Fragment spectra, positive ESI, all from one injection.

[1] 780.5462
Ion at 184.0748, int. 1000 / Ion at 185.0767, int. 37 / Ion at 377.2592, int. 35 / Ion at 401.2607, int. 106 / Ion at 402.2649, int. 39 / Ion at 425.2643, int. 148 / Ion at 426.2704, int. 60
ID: Fragments are those of a phosphatidylcholine. Mass fits PC 36:5, C44H78NO8P, as [M+H]+. RT = 469 s

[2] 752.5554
Ion at 83.0520, int. 107 / Ion at 89.0656, int. 130 / Ion at 93.0818, int. 162 / Ion at 111.1194, int. 88 / Ion at 129.0601, int. 172 / Ion at 133.0858, int. 180 / Ion at 135.1186, int. 77 / Ion at 147.1144, int. 117 / Ion at 177.1647, int. 90 [C13H21+] / Ion at 184.0752, int. 863 / Ion at 185.1329, int. 107 [C14H17+] / Ion at 203.1779, int. 151 / Ion at 269.2281, int. 135 [C20H29+] / Ion at 325.2122, int. 115 / Ion at 361.2733, int. 1000 [C23H37O3+] / Ion at 362.2312, int. 99 / Ion at 362.2778, int. 175 / Ion at 379.2966, int. 136 [C20H44O4P+] / Ion at 389.3008, int. 212 / Ion at 392.2865, int. 401 / Ion at 393.2907, int. 77 / Ion at 611.5206, int. 107
ID: Composition C43H79NO7P+; not identified further. Estimated probability 0.98. RT = 518 s

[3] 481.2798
Ion at 90.9823, int. 68 / Ion at 135.0074, int. 112 / Ion at 182.0953, int. 46 [C11H13NNa+] / Ion at 185.8878, int. 36 / Ion at 193.1131, int. 37 / Ion at 195.0978, int. 53 / Ion at 207.0666, int. 35 [C12H10NNaO+•] / Ion at 237.1098, int. 39 / Ion at 265.1428, int. 47 / Ion at 295.1572, int. 89 [C19H21NO2+•] / Ion at 403.2375, int. 36 [C24H32N2NaO2+ (loss of C6H6)] / Ion at 481.2834, int. 1000 [precursor]
ID: Composition C30H38N2NaO2+; not identified further. Another ion of the same compound would help confirm this. Estimated probability 0.93. RT = 579 s

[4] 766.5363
Ion at 95.0920, int. 51 / Ion at 120.9674, int. 49 / Ion at 146.9854, int. 46 [C4H4O4P+] / Ion at 164.0101, int. 284 [C4H7NO4P+] / Ion at 184.0740, int. 1000 / Ion at 185.0769, int. 70 / Ion at 203.1752, int. 75 / Ion at 265.2567, int. 62 / Ion at 330.2784, int. 152 [C22H36NO+] / Ion at 339.2885, int. 282 [C21H39O3+] / Ion at 340.2863, int. 86 [C20H38NO3+] / Ion at 487.2240, int. 70 / Ion at 621.4763, int. 72 / Ion at 622.4861, int. 76 [C40H64NO4+] / Ion at 623.5003, int. 116 [C34H72O7P+] / Ion at 625.5141, int. 842 / Ion at 626.5197, int. 323 / Ion at 627.5326, int. 101 / Ion at 629.5443, int. 61 / Ion at 726.5346, int. 46 / Ion at 727.4700, int. 75 / Ion at 763.5107, int. 47
ID: Composition C43H77NO8P+; not identified further. Likely class: Glycerophospholipids. Estimated probability 0.98. RT = 789 s

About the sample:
Organism: Mus musculus
MS platform: maXis 4G
Treatment: glycocholic acid gavage
Material: gallbladder
Extract: methanol-water (7:3)
Study: Bile acids gavage experiment
Repository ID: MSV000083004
